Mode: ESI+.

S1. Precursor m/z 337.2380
{"peak_mz": [81.0707, 93.0707, 95.0863, 107.0862, 109.0655, 109.1019, 119.0862, 121.1018, 123.1174, 125.0603, 125.0967, 133.1017, 135.1173, 153.0916, 173.1333, 181.0867, 301.2169, 319.2271], "rel_int": [348, 238, 435, 391, 245, 514, 263, 406, 371, 252, 318, 351, 230, 999, 247, 554, 696, 367], "ion": ["C6H9+", "C7H9+", "C7H11+", "C8H11+", "C7H9O+", "C8H13+", "C9H11+", "C9H13+", "C9H15+", "C7H9O2+", "C8H13O+", "C10H13+", "C10H15+", "C9H13O2+", "C13H17+", "C10H13O3+", "C20H29O2+", "C20H31O3+"]}
Assignment: Ion formula C20H33O4+; adduct and structure open. (p = 1.00). Observed at 15.3 min.

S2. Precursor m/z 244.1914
{"peak_mz": [81.0708, 83.0864, 95.0863, 97.1020, 107.0863, 121.1018, 163.1488, 173.1332, 180.1754, 181.1595, 198.1861, 208.1706, 226.1809], "rel_int": [108, 87, 93, 66, 66, 64, 216, 67, 409, 105, 97, 77, 999], "ion": ["C6H9+", "C6H11+", "C7H11+", "C7H13+", "C8H11+", "C9H13+", "C12H19+", "C13H17+", "C12H22N+", "C12H21O+", "C12H24NO+", "C13H22NO+", "C13H24NO2+"]}
Assignment: Ion C13H26NO3+, likely [M+H]+ of C13H25NO3; structure open. Class: Fatty Acyls. (p = 0.99). Observed at 15.3 min.
Ranked candidates for C13H25NO3 [M+H]+: 13-amino-13-oxotridecanoic acid, NC(=O)CCCCCCCCCCCC(=O)O (in silico) (21%) | not listed (79%)

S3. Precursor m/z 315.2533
{"peak_mz": [67.0552, 69.0708, 81.0707, 83.0864, 93.0706, 95.0863, 107.0862, 109.1018, 121.1018, 123.1174, 135.1173, 137.1330, 147.1174, 161.1331, 243.2116, 261.2222, 269.1547, 279.2330], "rel_int": [389, 193, 841, 168, 185, 999, 232, 699, 319, 382, 317, 189, 224, 209, 232, 549, 175, 951], "ion": ["C5H7+", "C5H9+", "C6H9+", "C6H11+", "C7H9+", "C7H11+", "C8H11+", "C8H13+", "C9H13+", "C9H15+", "C10H15+", "C10H17+", "C11H15+", "C12H17+", "C18H27+", "C18H29O+", "", "C18H31O2+"]}
Assignment: Ion C18H35O4+, likely [M+H]+ of C18H34O4; structure open. (p = 0.81). Observed at 15.2 min.
Ranked candidates for C18H34O4 [M+H]+: 18-hydroxy-(9,10)-epoxy-octadecanoate, O=C(O)CCCCCCCC1OC1CCCCCCCCO (10%) | not listed (90%)

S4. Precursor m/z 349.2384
{"peak_mz": [81.0707, 93.0706, 95.0863, 107.0863, 121.1018, 133.1018, 135.1174, 147.1174, 149.1329, 151.0758, 161.1330, 175.1489, 232.0246, 267.2118, 285.1861, 295.2061, 313.2172, 331.2281], "rel_int": [316, 219, 254, 247, 348, 201, 328, 362, 280, 245, 505, 343, 621, 487, 287, 246, 999, 833], "ion": ["C6H9+", "C7H9+", "C7H11+", "C8H11+", "C9H13+", "C10H13+", "C10H15+", "C11H15+", "C11H17+", "C9H11O2+", "C12H17+", "C13H19+", "", "C20H27+", "C19H25O2+", "C21H27O+", "C21H29O2+", "C21H31O3+"]}
Assignment: Ion formula C21H33O4+; adduct and structure open. (p = 1.00). Observed at 15.3 min.

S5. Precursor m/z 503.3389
{"peak_mz": [95.0864, 107.0862, 109.0656, 119.0863, 121.1019, 133.1020, 149.1332, 159.1174, 161.1332, 167.1075, 173.1334, 175.1489, 177.1647, 187.1492, 189.1647, 221.1545, 223.1705, 503.3410], "rel_int": [493, 472, 320, 398, 315, 341, 440, 497, 437, 337, 433, 620, 462, 574, 372, 353, 339, 999], "ion": ["C7H11+", "C8H11+", "", "C9H11+", "C9H13+", "C10H13+", "C11H17+", "C12H15+", "C12H17+", "", "C13H17+", "C13H19+", "C13H21+", "C14H19+", "C14H21+", "C14H21O2+", "", "precursor"]}
Assignment: C30H46O6, [M+H]+: ilexgeninA or an isomer (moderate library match). CC1CCC2(C(=O)O)CCC3(C)C(=CCC4C5(C)CCC(O)C(C)(C(=O)O)C5CCC43C)C2C1(C)O. Belongs to Lipids and lipid-like molecules > Prenol lipids. Observed at 15.1 min.

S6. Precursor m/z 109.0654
{"peak_mz": [53.0396, 55.0553, 65.0396, 67.0552, 79.0551, 81.0344, 81.0708, 87.0049, 88.0051, 89.0027, 91.0550, 97.0103, 109.0655], "rel_int": [30, 35, 30, 517, 222, 245, 414, 88, 38, 24, 55, 28, 999], "ion": ["C4H5+", "C4H7+", "C5H5+", "C5H7+", "C6H7+", "C5H5O+", "C6H9+", "", "", "", "C7H7+", "", "precursor"]}
Assignment: Ion formula C7H9O+; adduct and structure open. (p = 1.00) Co-elutes with S5, which gives this ion as a fragment: possibly formed in the source. Observed at 15.1 min.

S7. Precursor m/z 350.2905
{"peak_mz": [67.0552, 69.0708, 81.0707, 83.0864, 95.0863, 97.1019, 107.0862, 109.1018, 121.1018, 123.1174, 133.1017, 135.1173, 137.1330, 147.1173, 161.1330, 243.2115, 261.2223, 279.2329], "rel_int": [165, 80, 407, 84, 537, 88, 95, 381, 165, 236, 91, 160, 125, 126, 138, 170, 439, 999], "ion": ["C5H7+", "C5H9+", "C6H9+", "C6H11+", "C7H11+", "C7H13+", "C8H11+", "C8H13+", "C9H13+", "C9H15+", "C10H13+", "C10H15+", "C10H17+", "C11H15+", "C12H17+", "", "C18H29O+", "C18H31O2+"]}
Assignment: Ion C18H40NO5+, likely [M+NH4]+ of C18H36O5; structure open. Class: Fatty Acyls. (p = 0.94). Observed at 15.2 min.
Ranked candidates for C18H36O5 [M+NH4]+: Isophloionolic acid, O=C(O)CCCCCCCC(O)C(O)CCCCCCCCO (19%) | not listed (81%)

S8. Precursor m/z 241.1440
{"peak_mz": [95.0864, 111.0812, 113.0604, 121.1019, 177.1281, 195.1387, 205.1232, 223.1337], "rel_int": [40, 321, 999, 108, 129, 61, 97, 149], "ion": ["C7H11+", "C7H11O+", "C6H9O2+", "C9H13+", "C12H17O+", "C12H19O2+", "C13H17O2+", "C13H19O3+"]}
Assignment: Ion C13H21O4+, likely [M+H]+ of C13H20O4; structure open. (p = 0.78). Observed at 15.1 min.

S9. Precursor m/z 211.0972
{"peak_mz": [83.0500, 85.0656, 105.0342, 107.0863, 109.0655, 109.1018, 113.0604, 123.1174, 133.1017, 135.0810, 147.1174, 151.0759, 151.1123, 165.0916, 165.1280, 175.1125, 193.0867, 193.1231], "rel_int": [83, 156, 144, 103, 315, 78, 121, 72, 92, 584, 182, 659, 299, 774, 110, 147, 999, 243], "ion": ["C5H7O+", "C5H9O+", "C7H5O+", "C8H11+", "C7H9O+", "C8H13+", "C6H9O2+", "C9H15+", "C10H13+", "C9H11O+", "", "C9H11O2+", "", "C10H13O2+", "", "", "C11H13O3+", ""]}
Assignment: Ion formula C11H15O4+; adduct and structure open. (p = 1.00). Observed at 15.1 min.

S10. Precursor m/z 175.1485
{"peak_mz": [69.0710, 81.0707, 83.0862, 91.0551, 93.0706, 95.0863, 97.0657, 97.1019, 105.0707, 107.0863, 111.0810, 119.0861, 130.0658, 131.0860, 133.1017, 147.1174, 157.1014, 175.1488], "rel_int": [120, 155, 98, 99, 106, 158, 105, 48, 218, 55, 48, 548, 102, 61, 875, 133, 78, 999], "ion": ["C5H9+", "C6H9+", "C6H11+", "C7H7+", "C7H9+", "C7H11+", "", "C7H13+", "C8H9+", "C8H11+", "", "C9H11+", "", "C10H11+", "C10H13+", "C11H15+", "", "precursor"]}
Assignment: Ion formula C13H19+; adduct and structure open. (p = 1.00). Observed at 15.2 min.

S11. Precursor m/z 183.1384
{"peak_mz": [81.0707, 95.0862, 105.0342, 107.0863, 109.1018, 119.0860, 121.1017, 123.0810, 123.1173, 137.0966, 147.1173, 165.0915, 165.1280, 183.1381], "rel_int": [64, 300, 46, 44, 49, 99, 71, 999, 110, 175, 77, 117, 80, 43], "ion": ["C6H9+", "C7H11+", "", "C8H11+", "C8H13+", "C9H11+", "C9H13+", "C8H11O+", "C9H15+", "C9H13O+", "C11H15+", "", "C11H17O+", "precursor"]}
Assignment: Ion C11H19O2+, likely [M+H]+ of C11H18O2; structure open. (p = 0.94). Observed at 15.2 min.

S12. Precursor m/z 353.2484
{"peak_mz": [81.0708, 93.0707, 95.0863, 105.0705, 107.0862, 109.1019, 121.1018, 123.0811, 123.1175, 127.0759, 133.1017, 145.1018, 157.1017, 159.1176, 211.1490, 271.1705, 335.2404, 353.2507], "rel_int": [424, 160, 270, 150, 205, 185, 169, 147, 241, 135, 131, 174, 264, 166, 215, 140, 276, 999], "ion": ["C6H9+", "C7H9+", "C7H11+", "C8H9+", "C8H11+", "C8H13+", "C9H13+", "C8H11O+", "C9H15+", "C7H11O2+", "C10H13+", "C11H13+", "C12H13+", "C12H15+", "C16H19+", "C18H23O2+", "C24H31O+", "precursor"]}
Assignment: Tentative composition C24H33O2+. (p = 0.78). Observed at 15.2 min.

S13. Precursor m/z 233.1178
{"peak_mz": [81.0707, 95.0865, 107.0862, 109.1019, 111.0449, 119.0861, 133.1020, 145.1019, 147.0805, 159.1173, 173.1331, 187.1127, 187.1490, 191.0711, 205.0865, 215.1077, 215.1440, 233.1180], "rel_int": [36, 38, 35, 29, 36, 29, 30, 33, 39, 40, 36, 36, 85, 372, 32, 64, 51, 999], "ion": ["C6H9+", "C7H11+", "C8H11+", "C8H13+", "C6H7O2+", "C9H11+", "C10H13+", "C11H13+", "C10H11O+", "C12H15+", "", "C13H15O+", "", "C11H11O3+", "C12H13O3+", "C14H15O2+", "", "precursor"]}
Assignment: Ion formula C14H17O3+; adduct and structure open. (p = 1.00). Observed at 15.2 min.

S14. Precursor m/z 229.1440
{"peak_mz": [81.0708, 93.0707, 95.0863, 97.0656, 105.0706, 107.0863, 113.0605, 115.0583, 121.1018, 123.1174, 133.1017, 135.1173, 147.1174, 165.1281, 175.1124, 181.1229, 193.1231, 229.1442], "rel_int": [140, 103, 107, 85, 96, 131, 84, 94, 999, 319, 236, 105, 442, 400, 144, 133, 341, 173], "ion": ["C6H9+", "C7H9+", "C7H11+", "C6H9O+", "C8H9+", "C8H11+", "C6H9O2+", "", "C9H13+", "C9H15+", "C10H13+", "", "C11H15+", "C11H17O+", "C12H15O+", "", "C12H17O2+", "precursor"]}
Assignment: [M+H]+ of C12H20O4. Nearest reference: FA 12:2;O2; the fit is partial. Belongs to fatty acid. Observed at 15.3 min.

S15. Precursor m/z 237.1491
{"peak_mz": [81.0708, 95.0863, 107.0863, 109.1018, 121.1019, 123.0812, 135.0810, 137.0966, 159.1176, 163.0760, 173.1331, 177.1281, 179.0711, 179.1073, 191.1437, 219.1390, 219.1745, 237.1485], "rel_int": [425, 715, 729, 614, 754, 666, 774, 771, 656, 758, 455, 744, 438, 862, 650, 979, 442, 999], "ion": ["C6H9+", "C7H11+", "C8H11+", "C8H13+", "C9H13+", "C8H11O+", "C9H11O+", "C9H13O+", "C12H15+", "C10H11O2+", "C13H17+", "C12H17O+", "C10H11O3+", "C11H15O2+", "C13H19O+", "C14H19O2+", "", "precursor"]}
Assignment: Ion formula C14H21O3+; adduct and structure open. (p = 1.00). Observed at 15.3 min.

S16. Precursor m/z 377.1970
{"peak_mz": [81.0707, 95.0499, 95.0863, 107.0862, 109.0655, 110.0688, 121.1018, 123.0447, 145.1017, 147.1174, 173.1331, 201.1282, 219.1383, 277.1599, 295.1703, 305.1550, 323.1653, 341.1768], "rel_int": [242, 289, 211, 160, 999, 136, 225, 510, 167, 129, 259, 368, 195, 156, 242, 147, 260, 165], "ion": ["C6H9+", "C6H7O+", "C7H11+", "C8H11+", "C7H9O+", "", "C9H13+", "C7H7O2+", "C11H13+", "C11H15+", "C13H17+", "C14H17O+", "C14H19O2+", "C20H21O+", "C20H23O2+", "C21H21O2+", "C21H23O3+", "C21H25O4+"]}
Assignment: Ion formula C21H29O6+; adduct and structure open. (p = 1.00). Observed at 15.2 min.

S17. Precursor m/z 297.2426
{"peak_mz": [67.0552, 69.0708, 81.0707, 83.0864, 93.0706, 95.0862, 107.0862, 109.1018, 121.1017, 123.1174, 133.1017, 135.1173, 137.1330, 147.1173, 161.1329, 243.2117, 261.2222, 279.2328], "rel_int": [434, 188, 870, 200, 207, 999, 242, 680, 363, 354, 167, 296, 177, 202, 185, 180, 511, 813], "ion": ["C5H7+", "C5H9+", "C6H9+", "C6H11+", "C7H9+", "C7H11+", "C8H11+", "C8H13+", "C9H13+", "C9H15+", "C10H13+", "C10H15+", "C10H17+", "C11H15+", "C12H17+", "C18H27+", "C18H29O+", "C18H31O2+"]}
Assignment: Ion formula C18H33O3+; adduct and structure open. (p = 1.00). Observed at 15.2 min.

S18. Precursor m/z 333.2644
{"peak_mz": [67.0551, 69.0708, 81.0707, 83.0863, 93.0706, 95.0862, 97.1019, 107.0862, 109.1018, 121.1017, 123.1173, 135.1173, 137.1329, 147.1173, 161.1329, 243.2115, 261.2221, 279.2328], "rel_int": [406, 163, 875, 156, 166, 999, 150, 201, 684, 322, 418, 278, 192, 200, 204, 180, 439, 622], "ion": ["C5H7+", "C5H9+", "C6H9+", "C6H11+", "C7H9+", "C7H11+", "C7H13+", "C8H11+", "C8H13+", "C9H13+", "C9H15+", "C10H15+", "C10H17+", "C11H15+", "C12H17+", "C18H27+", "C18H29O+", "C18H31O2+"]}
Assignment: Ion C18H37O5+, likely [M+H]+ of C18H36O5; structure open. Class: Fatty Acyls. (p = 0.97). Observed at 15.2 min.
Ranked candidates for C18H36O5 [M+H]+: CCCCCC(O)C(O)CC(O)CCCCCCCCC(=O)O (in silico) (5%) | 9,10,13-trihydroxystearic acid, CCCCCC(O)CCC(O)C(O)CCCCCCCC(=O)O (4%) | 9,12,13-trihydroxyoctadecanoic acid, CCCCCC(O)C(O)CCC(O)CCCCCCCC(=O)O (in silico) (3%) | not listed (88%)

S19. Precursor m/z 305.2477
{"peak_mz": [69.0708, 71.0501, 81.0708, 95.0499, 95.0863, 97.0656, 107.0862, 109.0655, 109.1019, 113.0604, 121.1017, 123.0811, 123.1174, 125.0604, 151.0760, 189.0918, 241.1958, 287.2026], "rel_int": [108, 135, 194, 199, 248, 395, 112, 999, 171, 107, 120, 100, 93, 104, 138, 124, 108, 269], "ion": ["C5H9+", "C4H7O+", "C6H9+", "C6H7O+", "C7H11+", "C6H9O+", "C8H11+", "C7H9O+", "C8H13+", "C6H9O2+", "C9H13+", "C8H11O+", "C9H15+", "C7H9O2+", "C9H11O2+", "", "C18H25+", ""]}
Assignment: Ion formula C20H33O2+; adduct and structure open. (p = 0.99). Observed at 15.2 min.

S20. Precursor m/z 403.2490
{"peak_mz": [97.0656, 123.0810, 125.0604, 147.1174, 163.1124, 191.1075, 197.1334, 225.1286, 225.1643, 227.1440, 243.1388, 303.2118, 321.2225, 331.2070, 339.2333, 349.2174, 367.2281, 385.2394], "rel_int": [589, 215, 179, 183, 284, 231, 620, 200, 195, 230, 333, 217, 675, 284, 269, 999, 834, 291], "ion": ["C6H9O+", "C8H11O+", "C7H9O2+", "C11H15+", "C11H15O+", "C12H15O2+", "C15H17+", "C16H17O+", "C17H21+", "C16H19O+", "C16H19O2+", "C23H27+", "C23H29O+", "C24H27O+", "C23H31O2+", "C24H29O2+", "C24H31O3+", "C24H33O4+"]}
Assignment: Ion C24H35O5+, likely [M+H]+ of C24H34O5; structure open. Class: Steroids and steroid derivatives. (p = 0.87). Observed at 15.1 min.
Ranked candidates for C24H34O5 [M+H]+: 7alpha-Hydroxy-3,12-dioxochol-4-en-24-oic Acid, CC(CCC(=O)O)C1CCC2C3C(O)CC4=CC(=O)CCC4(C)C3CC(=O)C12C (5%) | CC12C(=O)CC3C(C(=O)CC4(C)CC(=O)CCC34C)C1CCC2CCCC(=O)O (4%) | 3,12,15-Trioxo-5beta-cholan-24-oic Acid, CC(CCC(=O)O)C1CC(=O)C2C3CCC4CC(=O)CCC4(C)C3CC(=O)C12C (3%) | CC(CCC(=O)O)C1CCC2C3CCC4=C(O)C(=O)CCC4(C)C3CC(=O)C12C (3%) | not listed (85%)

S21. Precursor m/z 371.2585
{"peak_mz": [73.0487, 81.0719, 91.0584, 95.0875, 107.0862, 109.1019, 145.1016, 147.1173, 157.1018, 159.1174, 197.1334, 211.1496, 213.1646, 285.0108, 325.2558, 335.2408, 353.2492, 371.2589], "rel_int": [205, 100, 254, 133, 99, 116, 96, 102, 136, 153, 101, 125, 106, 266, 94, 395, 999, 563], "ion": ["", "", "", "", "C8H11+", "C8H13+", "C11H13+", "C11H15+", "C12H13+", "C12H15+", "C15H17+", "C16H19+", "C16H21+", "", "C23H33O+", "", "C24H33O2+", "precursor"]}
Assignment: Ion formula C24H35O3+; adduct and structure open. Class: Steroids and steroid derivatives. (p = 1.00). Observed at 15.2 min.

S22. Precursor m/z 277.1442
{"peak_mz": [93.0707, 95.0863, 107.0864, 121.1018, 135.1175, 139.0759, 151.0759, 165.0916, 189.0919, 189.1281, 203.1075, 213.1282, 215.1074, 217.1230, 231.1387, 241.1231, 259.1339, 277.1436], "rel_int": [188, 135, 106, 127, 121, 119, 108, 271, 232, 118, 169, 157, 235, 231, 999, 371, 558, 117], "ion": ["C7H9+", "C7H11+", "C8H11+", "C9H13+", "C10H15+", "C8H11O2+", "C9H11O2+", "C10H13O2+", "C12H13O2+", "C13H17O+", "C13H15O2+", "C15H17O+", "C14H15O2+", "C14H17O2+", "C15H19O2+", "C16H17O2+", "C16H19O3+", "precursor"]}
Assignment: Ion formula C16H21O4+; adduct and structure open. (p = 1.00). Observed at 15.3 min.

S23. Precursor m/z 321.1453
{"peak_mz": [69.0707, 81.0707, 95.0863, 107.0861, 109.1018, 119.0861, 121.1017, 123.1173, 133.1017, 135.1173, 147.1174, 189.0665, 201.0666, 206.0694, 235.1700, 257.1293, 275.1401, 303.2329], "rel_int": [89, 146, 148, 105, 160, 98, 141, 97, 92, 85, 87, 124, 196, 109, 80, 999, 659, 143], "ion": ["C5H9+", "C6H9+", "C7H11+", "C8H11+", "C8H13+", "C9H11+", "C9H13+", "C9H15+", "C10H13+", "C10H15+", "C11H15+", "C10H9N2O2+", "C11H9N2O2+", "C10H10N2O3+•", "", "C15H17N2O2+", "C15H19N2O3+", ""]}
Assignment: Ion C16H21N2O5+, likely [M+H]+ of C16H20N2O5; structure open. (p = 0.80). Observed at 15.2 min.

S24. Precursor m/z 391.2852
{"peak_mz": [107.0862, 119.0861, 121.1018, 133.1017, 145.1017, 147.1173, 149.0238, 159.1174, 161.1330, 207.1387, 211.1490, 213.1645, 231.1750, 247.1700, 261.1858, 337.2537, 355.2641, 373.2749], "rel_int": [240, 145, 133, 202, 155, 266, 284, 210, 276, 284, 132, 183, 178, 255, 286, 134, 999, 277], "ion": ["C8H11+", "C9H11+", "C9H13+", "C10H13+", "C11H13+", "C11H15+", "C8H5O3+", "C12H15+", "C12H17+", "C13H19O2+", "C16H19+", "C16H21+", "C16H23O+", "C16H23O2+", "C17H25O2+", "C24H33O+", "C24H35O2+", "C24H37O3+"]}
Assignment: Ion formula C24H39O4+; adduct and structure open. Class: Steroids and steroid derivatives. (p = 1.00). Observed at 15.3 min.

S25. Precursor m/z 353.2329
{"peak_mz": [69.0708, 81.0707, 85.0656, 93.0706, 95.0499, 95.0863, 105.0705, 107.0862, 109.0654, 109.1018, 113.0603, 121.1018, 123.0811, 123.1174, 135.0809, 147.1174, 177.1643, 353.2358], "rel_int": [296, 769, 272, 419, 299, 609, 280, 529, 242, 465, 237, 536, 259, 999, 552, 359, 268, 357], "ion": ["C5H9+", "C6H9+", "C5H9O+", "C7H9+", "C6H7O+", "C7H11+", "C8H9+", "C8H11+", "C7H9O+", "C8H13+", "C6H9O2+", "C9H13+", "C8H11O+", "C9H15+", "C9H11O+", "C11H15+", "C13H21+", "precursor"]}
Assignment: Ion C20H33O5+, likely [M+H]+ of C20H32O5; structure open. (p = 0.88). Observed at 15.1 min.

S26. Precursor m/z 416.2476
{"peak_mz": [132.0119, 187.0795, 216.1060, 230.1216, 259.1006, 288.1279, 302.1432], "rel_int": [295, 177, 55, 999, 42, 44, 465], "ion": ["C4H6NO2S+", "C9H15O2S+", "C10H18NO2S+", "C11H20NO2S+", "C12H19O4S+", "C13H22NO4S+", "C14H24NO4S+"]}
Assignment: Ion C21H38NO5S+; neutral C21H37NO5S, RDBE 4; structure open. Observed at 15.2 min.

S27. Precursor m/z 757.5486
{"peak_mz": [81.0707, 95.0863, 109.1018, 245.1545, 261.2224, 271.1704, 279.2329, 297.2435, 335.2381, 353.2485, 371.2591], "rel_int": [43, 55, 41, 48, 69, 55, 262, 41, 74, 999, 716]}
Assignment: No annotation. Observed at 15.2 min.

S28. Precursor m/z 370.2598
{"peak_mz": [91.0583, 285.0108, 293.2126, 324.2547, 334.2389, 335.2422, 352.2495, 353.2502, 370.2614], "rel_int": [55, 65, 44, 273, 999, 49, 608, 81, 53], "ion": ["", "", "C18H29O3+", "C19H34NO3+", "C20H32NO3+", "", "C20H34NO4+", "", "precursor"]}
Assignment: Ion formula C20H36NO5+; adduct and structure open. (p = 0.98). Observed at 15.1 min.

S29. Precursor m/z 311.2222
{"peak_mz": [81.0707, 83.0864, 93.0707, 95.0863, 97.0655, 107.0862, 109.1018, 111.0811, 119.0862, 121.1017, 123.0810, 125.0967, 133.1017, 135.1171, 147.1173, 149.0965, 275.2012, 293.2120], "rel_int": [911, 501, 743, 895, 513, 902, 821, 505, 531, 598, 999, 539, 631, 522, 528, 419, 943, 648], "ion": ["C6H9+", "C6H11+", "C7H9+", "C7H11+", "C6H9O+", "C8H11+", "C8H13+", "C7H11O+", "C9H11+", "C9H13+", "C8H11O+", "C8H13O+", "C10H13+", "C10H15+", "C11H15+", "C10H13O+", "C18H27O2+", "C18H29O3+"]}
Assignment: Ion formula C18H31O4+; adduct and structure open. Class: Fatty Acyls. (p = 1.00). Observed at 15.3 min.

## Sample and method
Organism: Mus musculus
Mass spectrometer: Q-Exactive
Study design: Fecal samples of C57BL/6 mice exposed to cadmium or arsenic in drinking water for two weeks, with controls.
Material: feces
Medium: drinking water
Strain: C57BL/6
Method: nanoLC Q-Exactive positive DDA
Time: 2 weeks exposure
Project: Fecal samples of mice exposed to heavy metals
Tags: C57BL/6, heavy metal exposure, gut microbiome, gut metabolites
